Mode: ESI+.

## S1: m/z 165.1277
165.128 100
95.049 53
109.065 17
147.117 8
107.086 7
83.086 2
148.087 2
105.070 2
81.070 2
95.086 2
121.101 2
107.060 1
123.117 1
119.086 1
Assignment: The ion is C11H17O+. May be an in-source fragment. Confidence 1.00. RT = 395 s CE 30.
Peak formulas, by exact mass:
m/z 165.128 precursor
m/z 147.117 C11H15+ (loss of H2O)
m/z 109.065 C7H9O+ (loss of C4H8)
m/z 107.086 C8H11+ (loss of C3H6O)
m/z 95.049 C6H7O+ (loss of C5H10)
m/z 83.086 C6H11+ (loss of C5H6O)

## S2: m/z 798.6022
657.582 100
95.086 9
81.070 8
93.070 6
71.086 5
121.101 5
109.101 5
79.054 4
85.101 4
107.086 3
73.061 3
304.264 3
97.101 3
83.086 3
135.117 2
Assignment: Level 3: PE 40:3 | C45H84NO8P | [M+H]+. RT = 396 s CE 30.
Peak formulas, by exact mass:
m/z 657.582 C43H77O4+ (loss of C2H8NO4P)
m/z 121.101 C9H13+
m/z 109.101 C8H13+
m/z 95.086 C7H11+
m/z 93.070 C7H9+
m/z 81.070 C6H9+
m/z 79.054 C6H7+
m/z 71.086 C5H11+

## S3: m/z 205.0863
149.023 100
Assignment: The ion is C12H13O3+. May be an in-source fragment. Confidence 0.96. RT = 396 s CE 30.
Peak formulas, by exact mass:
m/z 149.023 C8H5O3+ (loss of C4H8)

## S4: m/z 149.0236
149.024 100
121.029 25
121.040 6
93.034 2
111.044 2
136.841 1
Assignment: The ion is C8H5O3+. Confidence 1.00. RT = 397 s CE 30.
Peak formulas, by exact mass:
m/z 149.024 precursor
m/z 121.029 C7H5O2+ (loss of CO)
m/z 93.034 C6H5O+ (loss of C2O2)

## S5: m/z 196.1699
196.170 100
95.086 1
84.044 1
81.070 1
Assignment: The ion is C12H22NO+. Confidence 1.00. RT = 397 s CE 30.
Peak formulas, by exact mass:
m/z 196.170 precursor
m/z 95.086 C7H11+ (loss of C5H11NO)
m/z 84.044 C4H6NO+ (loss of C8H16)
m/z 81.070 C6H9+ (loss of C6H13NO)

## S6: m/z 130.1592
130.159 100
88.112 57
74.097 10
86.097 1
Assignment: The ion is C8H20N+. Class: Organonitrogen compounds. Confidence 1.00. RT = 397 s CE 30.
Peak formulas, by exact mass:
m/z 130.159 precursor
m/z 88.112 C5H14N+ (loss of C3H6)
m/z 74.097 C4H12N+ (loss of C4H8)

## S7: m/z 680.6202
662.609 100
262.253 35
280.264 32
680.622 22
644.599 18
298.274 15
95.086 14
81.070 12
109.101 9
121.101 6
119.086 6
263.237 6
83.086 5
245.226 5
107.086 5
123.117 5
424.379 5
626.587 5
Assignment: Ion C42H82NO5+, likely [M+H]+ of C42H81NO5; structure open. Class: Sphingolipids. Confidence 0.99. RT = 398 s CE 30.
Peak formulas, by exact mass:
m/z 680.622 precursor
m/z 662.609 C42H80NO4+ (loss of H2O)
m/z 644.599 C42H78NO3+ (loss of 2 H2O)
m/z 626.587 C42H76NO2+ (loss of 3 H2O)
m/z 424.379 C26H50NO3+
m/z 298.274 C18H36NO2+
m/z 280.264 C18H34NO+
m/z 263.237 C18H31O+
m/z 262.253 C18H32N+
m/z 245.226 C18H29+
m/z 123.117 C9H15+
m/z 121.101 C9H13+
m/z 119.086 C9H11+
m/z 109.101 C8H13+
m/z 107.086 C8H11+
m/z 95.086 C7H11+
m/z 83.086 C6H11+
m/z 81.070 C6H9+

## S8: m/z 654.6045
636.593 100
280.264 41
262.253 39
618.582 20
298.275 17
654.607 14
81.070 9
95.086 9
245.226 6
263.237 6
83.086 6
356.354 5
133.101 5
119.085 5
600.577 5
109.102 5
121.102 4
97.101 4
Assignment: Ion C40H80NO5+, likely [M+H]+ of C40H79NO5; structure open. Class: Sphingolipids. Confidence 0.98. RT = 398 s CE 30.
Peak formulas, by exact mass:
m/z 654.607 precursor
m/z 636.593 C40H78NO4+ (loss of H2O)
m/z 618.582 C40H76NO3+ (loss of 2 H2O)
m/z 298.275 C18H36NO2+
m/z 280.264 C18H34NO+
m/z 263.237 C18H31O+
m/z 262.253 C18H32N+
m/z 245.226 C18H29+
m/z 133.101 C10H13+
m/z 121.102 C9H13+
m/z 119.085 C9H11+
m/z 109.102 C8H13+
m/z 97.101 C7H13+
m/z 95.086 C7H11+
m/z 83.086 C6H11+
m/z 81.070 C6H9+

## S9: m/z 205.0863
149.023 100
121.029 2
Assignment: The ion is C12H13O3+. May be an in-source fragment. Confidence 0.96. RT = 399 s CE 30.
Peak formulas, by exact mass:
m/z 149.023 C8H5O3+ (loss of C4H8)

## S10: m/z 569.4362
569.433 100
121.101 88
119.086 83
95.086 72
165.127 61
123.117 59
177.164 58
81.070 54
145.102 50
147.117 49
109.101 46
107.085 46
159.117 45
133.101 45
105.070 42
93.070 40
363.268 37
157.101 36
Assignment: Ion C40H57O2+, likely [M+H]+ of C40H56O2; structure open. Confidence 0.85. RT = 399 s CE 30.
Chance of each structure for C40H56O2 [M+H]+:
Zeaxanthin, CC(C=CC=C(C)C=CC1=C(C)CC(O)CC1(C)C)=CC=CC=C(C)C=CC=C(C)C=CC1=C(C)CC(O)CC1(C)C (26%)
Cryptoflavin, CC(C=CC=C(C)C=CC1=C(C)CC(O)CC1(C)C)=CC=CC=C(C)C=CC=C(C)C1C=C2C(C)(C)CCCC2(C)O1 (7%)
CC(C=CC1=C(C)CCCC1(C)C)=CC=CC(C)=CCOC(=O)C=C(C)C=CC=C(C)C=CC1=C(C)CCCC1(C)C (5%)
CC(C=CC=C(C)C=CC1=C(C)C(=O)C(O)CC1(C)C)=CC=CC=C(C)C=CC=C(C)CCC1=C(C)CCCC1(C)C (4%)
5,8-Epoxy-5,8-dihydro-beta,beta-caroten-3-ol, CC(C=CC=C(C)C=CC1=C(C)CCCC1(C)C)=CC=CC=C(C)C=CC=C(C)C1C=C2C(C)(C)CC(O)CC2(C)O1 (4%)
not listed (54%)
Peak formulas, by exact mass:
m/z 569.433 precursor
m/z 363.268 C26H35O+
m/z 177.164 C13H21+
m/z 165.127 C11H17O+
m/z 159.117 C12H15+
m/z 157.101 C12H13+
m/z 147.117 C11H15+
m/z 145.102 C11H13+
m/z 133.101 C10H13+
m/z 123.117 C9H15+
m/z 121.101 C9H13+
m/z 119.086 C9H11+
m/z 109.101 C8H13+
m/z 107.085 C8H11+
m/z 105.070 C8H9+
m/z 95.086 C7H11+
m/z 93.070 C7H9+
m/z 81.070 C6H9+

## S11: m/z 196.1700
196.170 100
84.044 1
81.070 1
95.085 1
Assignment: The ion is C12H22NO+. Confidence 1.00. RT = 399 s CE 30.
Peak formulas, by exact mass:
m/z 196.170 precursor
m/z 95.085 C7H11+ (loss of C5H11NO)
m/z 84.044 C4H6NO+ (loss of C8H16)
m/z 81.070 C6H9+ (loss of C6H13NO)

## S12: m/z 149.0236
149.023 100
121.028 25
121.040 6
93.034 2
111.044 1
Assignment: The ion is C8H5O3+. Confidence 1.00. RT = 399 s CE 30.
Peak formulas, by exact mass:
m/z 149.023 precursor
m/z 121.028 C7H5O2+ (loss of CO)
m/z 93.034 C6H5O+ (loss of C2O2)

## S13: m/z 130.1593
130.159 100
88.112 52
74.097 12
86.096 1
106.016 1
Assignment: The ion is C8H20N+. Confidence 1.00. RT = 399 s CE 30.
Peak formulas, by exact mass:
m/z 130.159 precursor
m/z 88.112 C5H14N+ (loss of C3H6)
m/z 74.097 C4H12N+ (loss of C4H8)

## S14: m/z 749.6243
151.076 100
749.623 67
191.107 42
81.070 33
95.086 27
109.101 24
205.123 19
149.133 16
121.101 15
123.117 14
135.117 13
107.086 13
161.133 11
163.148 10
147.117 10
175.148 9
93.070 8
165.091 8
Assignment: Best ion formula, uncertain: C53H81O2+. Class: Prenol lipids. Confidence 0.76. RT = 400 s CE 30.
Chance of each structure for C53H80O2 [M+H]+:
Plastoquinone, CC(C)=CCCC(C)=CCCC(C)=CCCC(C)=CCCC(C)=CCCC(C)=CCCC(C)=CCCC(C)=CCCC(C)=CCC1=CC(=O)C(C)=C(C)C1=O (23%)
CC(C)=CCCC(C)=CCCC(C)=CCCC(C)=CCCC(C)=CCCC=C(C)CCC(C)=CCCC(C)=CCCC(C)=CCC1=CC(=O)C(C)=C(C)C1=O (4%)
not listed (73%)
Peak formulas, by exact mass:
m/z 749.623 precursor
m/z 205.123 C13H17O2+
m/z 191.107 C12H15O2+
m/z 175.148 C13H19+
m/z 165.091 C10H13O2+
m/z 163.148 C12H19+
m/z 161.133 C12H17+
m/z 151.076 C9H11O2+
m/z 149.133 C11H17+
m/z 147.117 C11H15+
m/z 135.117 C10H15+
m/z 123.117 C9H15+
m/z 121.101 C9H13+
m/z 109.101 C8H13+
m/z 107.086 C8H11+
m/z 95.086 C7H11+
m/z 93.070 C7H9+
m/z 81.070 C6H9+

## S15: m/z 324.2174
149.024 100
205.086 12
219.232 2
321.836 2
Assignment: The ion is C18H30NO4+. Class: Benzene and substituted derivatives. Confidence 0.92. RT = 400 s CE 30.
Peak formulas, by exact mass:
m/z 149.024 C8H5O3+ (loss of C10H25NO)

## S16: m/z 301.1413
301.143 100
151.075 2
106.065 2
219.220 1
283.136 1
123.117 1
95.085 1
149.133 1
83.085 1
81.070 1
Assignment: The ion is C16H22NaO4+. Class: Benzene and substituted derivatives. Another ion of the same compound would help confirm this. Confidence 0.98. RT = 401 s CE 30.
Peak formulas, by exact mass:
m/z 301.143 precursor
m/z 151.075 C9H11O2+ (loss of C7H11NaO2)
m/z 149.133 C11H17+ (loss of C5H5NaO4)
m/z 123.117 C9H15+ (loss of C7H7NaO4)
m/z 95.085 C7H11+
m/z 83.085 C6H11+
m/z 81.070 C6H9+

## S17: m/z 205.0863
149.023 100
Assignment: The ion is C12H13O3+. May be an in-source fragment. Confidence 0.96. RT = 401 s CE 30.
Peak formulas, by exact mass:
m/z 149.023 C8H5O3+ (loss of C4H8)

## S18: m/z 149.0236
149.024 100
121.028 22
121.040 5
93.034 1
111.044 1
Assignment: The ion is C8H5O3+. Confidence 1.00. RT = 402 s CE 30.
Peak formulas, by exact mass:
m/z 149.024 precursor
m/z 121.028 C7H5O2+ (loss of CO)
m/z 93.034 C6H5O+ (loss of C2O2)

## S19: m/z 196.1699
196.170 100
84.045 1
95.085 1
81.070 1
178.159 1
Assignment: The ion is C12H22NO+. Confidence 0.99. RT = 402 s CE 30.
Peak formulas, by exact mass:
m/z 196.170 precursor
m/z 178.159 C12H20N+ (loss of H2O)
m/z 95.085 C7H11+ (loss of C5H11NO)
m/z 84.045 C4H6NO+ (loss of C8H16)
m/z 81.070 C6H9+ (loss of C6H13NO)

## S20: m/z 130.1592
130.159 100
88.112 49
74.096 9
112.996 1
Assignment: The ion is C8H20N+. Confidence 1.00. RT = 402 s CE 30.
Peak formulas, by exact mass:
m/z 130.159 precursor
m/z 88.112 C5H14N+ (loss of C3H6)
m/z 74.096 C4H12N+ (loss of C4H8)

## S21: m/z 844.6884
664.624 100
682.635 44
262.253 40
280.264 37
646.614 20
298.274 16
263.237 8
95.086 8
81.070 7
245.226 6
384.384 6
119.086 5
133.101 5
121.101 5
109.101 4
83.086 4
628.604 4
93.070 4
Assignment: Ion C48H94NO10+, likely [M+H]+ of C48H93NO10; structure open. Class: Sphingolipids. Confidence 0.97. RT = 403 s CE 30.
Peak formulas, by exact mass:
m/z 682.635 C42H84NO5+ (loss of C6H10O5)
m/z 664.624 C42H82NO4+ (loss of C6H12O6)
m/z 646.614 C42H80NO3+ (loss of C6H14O7)
m/z 384.384 C24H50NO2+
m/z 298.274 C18H36NO2+
m/z 280.264 C18H34NO+
m/z 263.237 C18H31O+
m/z 262.253 C18H32N+
m/z 245.226 C18H29+
m/z 133.101 C10H13+
m/z 121.101 C9H13+
m/z 119.086 C9H11+
m/z 109.101 C8H13+
m/z 95.086 C7H11+
m/z 93.070 C7H9+
m/z 83.086 C6H11+
m/z 81.070 C6H9+

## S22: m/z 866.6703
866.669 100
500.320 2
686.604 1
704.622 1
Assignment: Ion C48H93NNaO10+, likely [M+Na]+ of C48H93NO10; structure open. Class: Sphingolipids. Confidence 0.97. RT = 403 s CE 30.
Peak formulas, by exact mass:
m/z 866.669 precursor
m/z 704.622 C44H82NO5+ (loss of C4H11NaO5)
m/z 500.320 C24H47NNaO8+

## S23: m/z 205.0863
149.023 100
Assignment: The ion is C12H13O3+. May be an in-source fragment. Confidence 0.96. RT = 404 s CE 30.
Peak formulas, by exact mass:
m/z 149.023 C8H5O3+ (loss of C4H8)

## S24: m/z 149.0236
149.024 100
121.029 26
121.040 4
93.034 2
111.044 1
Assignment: The ion is C8H5O3+. Confidence 1.00. RT = 404 s CE 30.
Peak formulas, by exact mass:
m/z 149.024 precursor
m/z 121.029 C7H5O2+ (loss of CO)
m/z 93.034 C6H5O+ (loss of C2O2)

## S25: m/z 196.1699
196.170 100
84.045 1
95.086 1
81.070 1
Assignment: The ion is C12H22NO+. Confidence 1.00. RT = 404 s CE 30.
Peak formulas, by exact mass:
m/z 196.170 precursor
m/z 95.086 C7H11+ (loss of C5H11NO)
m/z 84.045 C4H6NO+ (loss of C8H16)
m/z 81.070 C6H9+ (loss of C6H13NO)

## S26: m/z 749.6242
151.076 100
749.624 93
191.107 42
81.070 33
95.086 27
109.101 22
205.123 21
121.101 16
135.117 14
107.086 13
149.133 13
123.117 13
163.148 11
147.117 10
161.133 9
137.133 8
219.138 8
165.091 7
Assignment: Best ion formula, uncertain: C53H81O2+. Class: Prenol lipids. Confidence 0.76. RT = 405 s CE 30.
Chance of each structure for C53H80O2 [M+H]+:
Plastoquinone, CC(C)=CCCC(C)=CCCC(C)=CCCC(C)=CCCC(C)=CCCC(C)=CCCC(C)=CCCC(C)=CCCC(C)=CCC1=CC(=O)C(C)=C(C)C1=O (23%)
CC(C)=CCCC(C)=CCCC(C)=CCCC(C)=CCCC(C)=CCCC=C(C)CCC(C)=CCCC(C)=CCCC(C)=CCC1=CC(=O)C(C)=C(C)C1=O (4%)
not listed (73%)
Peak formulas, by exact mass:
m/z 749.624 precursor
m/z 219.138 C14H19O2+
m/z 205.123 C13H17O2+
m/z 191.107 C12H15O2+
m/z 165.091 C10H13O2+
m/z 163.148 C12H19+
m/z 161.133 C12H17+
m/z 151.076 C9H11O2+
m/z 149.133 C11H17+
m/z 147.117 C11H15+
m/z 137.133 C10H17+
m/z 135.117 C10H15+
m/z 123.117 C9H15+
m/z 121.101 C9H13+
m/z 109.101 C8H13+
m/z 107.086 C8H11+
m/z 95.086 C7H11+
m/z 81.070 C6H9+

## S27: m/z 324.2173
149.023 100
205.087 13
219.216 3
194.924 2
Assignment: The ion is C18H30NO4+. Class: Benzene and substituted derivatives. Confidence 0.92. RT = 405 s CE 30.
Peak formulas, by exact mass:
m/z 149.023 C8H5O3+ (loss of C10H25NO)

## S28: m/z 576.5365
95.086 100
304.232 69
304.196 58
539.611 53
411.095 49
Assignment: No annotation. RT = 406 s CE 30.

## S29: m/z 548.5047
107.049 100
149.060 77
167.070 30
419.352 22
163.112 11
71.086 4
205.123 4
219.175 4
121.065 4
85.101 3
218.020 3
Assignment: The ion is C35H66NO3+. Class: Fatty Acyls. Confidence 0.99. RT = 406 s CE 30.
Peak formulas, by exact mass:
m/z 419.352 C27H47O3+ (loss of C8H19N)
m/z 205.123 C13H17O2+
m/z 167.070 C9H11O3+
m/z 163.112 C11H15O+
m/z 149.060 C9H9O2+
m/z 107.049 C7H7O+
m/z 71.086 C5H11+

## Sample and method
Organism or sample type: Arabidopsis thaliana
MS platform: Thermo Q Exactive HF hybrid Orbitrap
Method: lipidomics, CSH C18, positive mode
Material: plant tissue
Dataset: Arabidopsis Nit1 knockout metabolomics
